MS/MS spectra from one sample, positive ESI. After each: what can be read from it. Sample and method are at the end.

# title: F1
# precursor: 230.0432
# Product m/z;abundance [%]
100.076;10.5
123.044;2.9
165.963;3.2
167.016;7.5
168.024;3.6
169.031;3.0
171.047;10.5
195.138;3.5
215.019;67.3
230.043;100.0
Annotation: Unknown. RT = 4.9 min

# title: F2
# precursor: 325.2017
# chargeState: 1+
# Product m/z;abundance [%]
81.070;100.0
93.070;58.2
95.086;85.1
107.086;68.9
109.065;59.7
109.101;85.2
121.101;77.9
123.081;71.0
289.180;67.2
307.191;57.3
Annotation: Ion formula C18H29O5+; adduct and structure open. Confidence 0.93. RT = 5.0 min

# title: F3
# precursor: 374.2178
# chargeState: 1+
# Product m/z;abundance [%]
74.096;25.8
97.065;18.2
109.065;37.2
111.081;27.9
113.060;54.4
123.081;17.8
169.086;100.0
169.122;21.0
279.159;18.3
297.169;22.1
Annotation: Best ion formula, uncertain: C18H32NO7+. Confidence 0.80. RT = 5.0 min

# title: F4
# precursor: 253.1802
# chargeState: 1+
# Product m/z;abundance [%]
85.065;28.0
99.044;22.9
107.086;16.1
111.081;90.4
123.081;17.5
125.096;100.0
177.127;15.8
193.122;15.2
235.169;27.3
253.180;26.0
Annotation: Ion formula C15H25O3+; adduct and structure open. Confidence 1.00. RT = 4.9 min

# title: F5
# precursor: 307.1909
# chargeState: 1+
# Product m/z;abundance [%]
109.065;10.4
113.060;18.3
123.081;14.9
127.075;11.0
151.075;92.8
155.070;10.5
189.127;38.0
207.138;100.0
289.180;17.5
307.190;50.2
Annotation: Ion formula C18H27O4+; adduct and structure open. Confidence 0.96. RT = 5.0 min

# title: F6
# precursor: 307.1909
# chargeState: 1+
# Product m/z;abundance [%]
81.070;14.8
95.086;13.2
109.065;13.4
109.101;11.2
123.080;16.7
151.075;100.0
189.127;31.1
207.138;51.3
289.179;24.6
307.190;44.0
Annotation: Main product ions: 289.179 C18H25O3+, 207.138 C13H19O2+, 189.127 C13H17O+, 151.075 C9H11O2+, 123.080 C8H11O+, 81.070 C6H9+. Ion formula C18H27O4+; adduct and structure open. Confidence 0.96. RT = 4.9 min

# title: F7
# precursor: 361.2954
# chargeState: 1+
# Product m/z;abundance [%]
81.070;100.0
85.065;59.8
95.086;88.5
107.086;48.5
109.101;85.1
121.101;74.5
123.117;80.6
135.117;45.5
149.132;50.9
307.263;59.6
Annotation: Fragments: 123.117 C9H15+, 109.101 C8H13+, 95.086 C7H11+, 81.070 C6H9+. Likely formula C20H40O5 ([M+H]+, ion C20H41O5+). Confidence 0.95. RT = 4.8 min

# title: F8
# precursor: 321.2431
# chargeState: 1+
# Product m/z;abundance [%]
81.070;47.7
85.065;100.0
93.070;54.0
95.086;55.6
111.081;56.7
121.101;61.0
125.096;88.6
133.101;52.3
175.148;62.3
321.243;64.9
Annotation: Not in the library, but it fragments like FA 18:4 offset by +44.0262 = +C2H4O. Ion C20H33O3+, neutral C20H32O3. The link is tentative. RT = 5.0 min

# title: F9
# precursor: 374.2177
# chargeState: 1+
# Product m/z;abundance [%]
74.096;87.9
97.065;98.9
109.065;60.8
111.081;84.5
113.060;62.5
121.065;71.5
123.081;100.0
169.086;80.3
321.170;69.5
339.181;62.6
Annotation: Fragment formulas: 123.081 C8H11O+, 97.065 C6H9O+. Ion formula C18H32NO7+; adduct and structure open. Confidence 0.93. RT = 4.9 min

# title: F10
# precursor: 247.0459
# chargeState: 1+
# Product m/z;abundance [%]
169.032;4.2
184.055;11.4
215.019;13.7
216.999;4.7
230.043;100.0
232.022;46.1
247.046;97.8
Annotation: Likely formula C10H14O3S2 ([M+H]+, ion C10H15O3S2+). Confidence 0.96. RT = 4.9 min.
Structure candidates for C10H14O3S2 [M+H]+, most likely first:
COc1cc([S+](C)[O-])c(OC)cc1SC (in silico), p=22%
not listed, p=78%

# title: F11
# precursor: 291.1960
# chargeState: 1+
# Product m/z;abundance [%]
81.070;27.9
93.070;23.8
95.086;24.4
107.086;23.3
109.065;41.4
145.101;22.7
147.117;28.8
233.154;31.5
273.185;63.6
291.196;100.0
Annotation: Ion formula C18H27O3+; adduct and structure open. Confidence 1.00. RT = 5.0 min

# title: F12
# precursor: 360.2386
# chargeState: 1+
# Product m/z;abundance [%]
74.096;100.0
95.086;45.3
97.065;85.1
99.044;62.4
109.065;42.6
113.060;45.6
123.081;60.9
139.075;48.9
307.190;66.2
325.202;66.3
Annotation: Ion formula C18H34NO6+; adduct and structure open. Confidence 0.93. RT = 5.0 min

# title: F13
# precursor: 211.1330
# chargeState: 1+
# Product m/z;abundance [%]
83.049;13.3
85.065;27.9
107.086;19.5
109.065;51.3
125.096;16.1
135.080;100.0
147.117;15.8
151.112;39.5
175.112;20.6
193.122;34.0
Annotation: Ion formula C12H19O3+; adduct and structure open. Confidence 1.00. RT = 5.0 min

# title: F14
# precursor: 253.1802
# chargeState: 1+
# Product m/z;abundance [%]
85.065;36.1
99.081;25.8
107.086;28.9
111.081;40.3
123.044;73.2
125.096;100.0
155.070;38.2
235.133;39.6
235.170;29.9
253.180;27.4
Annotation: Likely formula C15H24O3 ([M+H]+, ion C15H25O3+). Confidence 0.83. RT = 5.0 min

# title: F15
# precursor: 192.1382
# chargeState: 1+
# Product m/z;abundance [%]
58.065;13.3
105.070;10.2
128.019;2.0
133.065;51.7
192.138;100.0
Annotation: Ion formula C12H18NO+; adduct and structure open. Confidence 0.91. RT = 4.9 min.
Structure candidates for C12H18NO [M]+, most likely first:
(4-acetylphenyl)methyl-trimethylazanium, CC(=O)c1ccc(C[N+](C)(C)C)cc1, p=30%
not listed, p=70%

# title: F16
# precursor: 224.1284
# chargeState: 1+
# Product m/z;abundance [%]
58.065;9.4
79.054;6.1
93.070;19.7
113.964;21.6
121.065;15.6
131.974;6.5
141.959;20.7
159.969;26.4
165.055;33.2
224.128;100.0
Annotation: Ion formula C12H18NO3+; adduct and structure open. Confidence 1.00. RT = 5.0 min

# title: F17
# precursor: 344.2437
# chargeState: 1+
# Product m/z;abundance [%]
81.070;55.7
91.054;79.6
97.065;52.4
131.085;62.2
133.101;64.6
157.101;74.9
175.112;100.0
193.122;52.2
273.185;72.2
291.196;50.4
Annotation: Ion formula C18H34NO5+; adduct and structure open. Confidence 0.93. RT = 4.8 min

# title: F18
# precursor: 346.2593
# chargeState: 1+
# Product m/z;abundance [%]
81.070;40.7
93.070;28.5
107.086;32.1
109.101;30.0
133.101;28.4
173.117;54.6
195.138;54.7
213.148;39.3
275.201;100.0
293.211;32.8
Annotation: Fragment formulas: 275.201 C18H27O2+, 173.117 C9H17O3+, 81.070 C6H9+. Likely formula C18H32O5 ([M+NH4]+, ion C18H36NO5+). Likely class: Fatty Acyls. Confidence 0.98. RT = 5.0 min

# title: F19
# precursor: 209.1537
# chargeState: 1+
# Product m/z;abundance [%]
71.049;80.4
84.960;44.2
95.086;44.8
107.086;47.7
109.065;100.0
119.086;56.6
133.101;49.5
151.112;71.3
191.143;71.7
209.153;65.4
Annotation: Ion formula C13H21O2+; adduct and structure open. Confidence 1.00. RT = 4.9 min

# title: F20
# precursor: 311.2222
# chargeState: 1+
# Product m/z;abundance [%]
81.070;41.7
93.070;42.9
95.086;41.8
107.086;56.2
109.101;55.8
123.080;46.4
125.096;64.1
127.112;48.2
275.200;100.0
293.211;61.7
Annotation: Peaks explained: 293.211 C18H29O3+, 275.200 C18H27O2+, 125.096 C8H13O+. Ion formula C18H31O4+; adduct and structure open. Confidence 1.00. RT = 5.0 min

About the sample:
Study organism: Cyanobacteria
Mass spectrometer: Q Exactive
Preparation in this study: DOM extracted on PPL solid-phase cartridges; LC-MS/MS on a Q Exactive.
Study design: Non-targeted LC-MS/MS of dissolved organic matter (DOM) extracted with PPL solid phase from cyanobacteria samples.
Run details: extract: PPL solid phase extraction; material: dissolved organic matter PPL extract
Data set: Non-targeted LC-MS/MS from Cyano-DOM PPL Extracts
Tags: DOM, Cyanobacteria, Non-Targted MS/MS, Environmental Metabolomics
